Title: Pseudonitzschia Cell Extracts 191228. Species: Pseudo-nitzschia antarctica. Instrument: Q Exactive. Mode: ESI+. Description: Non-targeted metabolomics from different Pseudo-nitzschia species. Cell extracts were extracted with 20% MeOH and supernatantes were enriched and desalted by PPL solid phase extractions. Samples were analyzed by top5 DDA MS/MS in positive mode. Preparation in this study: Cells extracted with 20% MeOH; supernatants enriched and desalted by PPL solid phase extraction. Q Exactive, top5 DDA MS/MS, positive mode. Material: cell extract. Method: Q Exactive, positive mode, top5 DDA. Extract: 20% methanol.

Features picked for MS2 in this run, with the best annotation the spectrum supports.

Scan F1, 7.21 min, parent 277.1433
79.0549 / 445 = C6H7+
81.0705 / 262 = C6H9+
91.0548 / 718 = C7H7+
93.0705 / 921 = C7H9+
95.0496 / 352 = C6H7O+
97.0654 / 759 = C6H9O+
98.0686 / 627
105.0705 / 329 = C8H9+
117.0702 / 290 = C9H9+
121.0650 / 789 = C8H9O+
133.0650 / 400 = C9H9O+
137.0598 / 999 = C8H9O2+
147.0806 / 318 = C10H11O+
171.0808 / 267 = C12H11O+
213.1271 / 614 = C15H17O+ (CH2O2 + H2O lost)
241.1222 / 260 = C16H17O2+ (2 H2O lost)
259.1331 / 983 = C16H19O3+ (H2O lost)
277.1434 / 478 = precursor
ID: Composition C16H21O4+; not identified further.

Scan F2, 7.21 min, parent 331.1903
79.0549 / 246 = C6H7+
81.0706 / 244 = C6H9+
91.0550 / 227 = C7H7+
93.0706 / 260 = C7H9+
95.0861 / 186 = C7H11+
105.0706 / 279 = C8H9+
107.0862 / 208 = C8H11+
121.0652 / 255 = C8H9O+
129.0701 / 183 = C10H9+
131.0853 / 208 = C10H11+
133.0651 / 311 = C9H9O+
133.1013 / 203 = C10H13+
135.0807 / 258 = C9H11O+
145.1011 / 214 = C11H13+
151.0756 / 210 = C9H11O2+
179.0707 / 309 = C10H11O3+
313.1810 / 244 = C20H25O3+ (H2O lost)
331.1898 / 999 = precursor
ID: Composition C20H27O4+; not identified further.

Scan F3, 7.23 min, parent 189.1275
88.9532 / 19
91.0547 / 19
105.0703 / 41 = C8H9+ (C5H8O lost)
119.0858 / 79 = C9H11+ (C4H6O lost)
129.0703 / 15
131.0854 / 16
133.0650 / 22
133.1012 / 29 = C10H13+ (C3H4O lost)
143.0854 / 45 = C11H11+ (C2H6O lost)
145.1012 / 145 = C11H13+ (C2H4O lost)
147.0802 / 24 = C10H11O+ (C3H6 lost)
147.1169 / 90 = C11H15+ (C2H2O lost)
156.0934 / 250 = C12H12+•
159.1171 / 110 = C12H15+ (CH2O lost)
161.0960 / 21
171.1169 / 594 = C13H15+ (H2O lost)
174.1045 / 36
189.1274 / 999 = precursor
ID: Composition C13H17O+; not identified further.

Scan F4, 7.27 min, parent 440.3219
75.0448 / 28
81.0705 / 30
87.0447 / 28
97.0654 / 226 = C6H9O+
99.0444 / 31
99.0809 / 32
101.0603 / 39
101.0968 / 53 = C6H13O+
115.0757 / 999 = C6H11O2+
117.0913 / 499 = C6H13O2+
157.1219 / 40
173.1173 / 29
175.1329 / 135 = C9H19O3+
231.1592 / 84 = C12H23O4+
233.1743 / 42
327.1582 / 28
404.2147 / 48
437.3316 / 27
ID: C21H46NO8+; most likely C21H42O8 as [M+NH4]+. No structure assigned. Likely class: Organooxygen compounds.
Candidates for C21H42O8 [M+NH4]+, with the chance of each: CC(O)COC(C)COC(C)COC(C)COC(C)COC(C)COCC1CO1 (in silico) 13%; not listed 87%

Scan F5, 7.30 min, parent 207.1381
91.0548 / 135 = C7H7+
105.0703 / 302 = C8H9+
107.0862 / 168 = C8H11+
119.0857 / 333 = C9H11+ (C4H8O2 lost)
121.1014 / 192 = C9H13+ (C4H6O2 lost)
131.0858 / 125 = C10H11+ (C3H8O2 lost)
143.0856 / 155 = C11H11+ (C2H8O2 lost)
145.1008 / 214 = C11H13+ (C2H6O2 lost)
147.0807 / 233 = C10H11O+ (C3H8O lost)
147.1171 / 625 = C11H15+ (C2H4O2 lost)
149.1327 / 127 = C11H17+ (C2H2O2 lost)
161.1327 / 124 = C12H17+ (CH2O2 lost)
165.1137 / 194
171.1168 / 140 = C13H15+ (2 H2O lost)
174.1041 / 127 = C12H14O+•
189.0910 / 134
189.1275 / 477 = C13H17O+ (H2O lost)
207.1382 / 999 = precursor
ID: C13H19O2+; most likely C13H18O2 as [M+H]+. No structure assigned.
Candidates for C13H18O2 [M+H]+, with the chance of each: CC1=CCC2(O1)C(C)=CC(=O)CC2(C)C 5%; 4-Oxo-b-ionone, CC(=O)C=CC1=C(C)C(=O)CCC1(C)C 5%; 3,5,5-trimethyl-4-[(E)-3-oxobut-1-enyl]cyclohex-2-en-1-one, CC(=O)C=CC1C(C)=CC(=O)CC1(C)C 5%; C=C1C=CCC(C)(C)C1(O)C=CC(C)=O 3%; not listed 82%
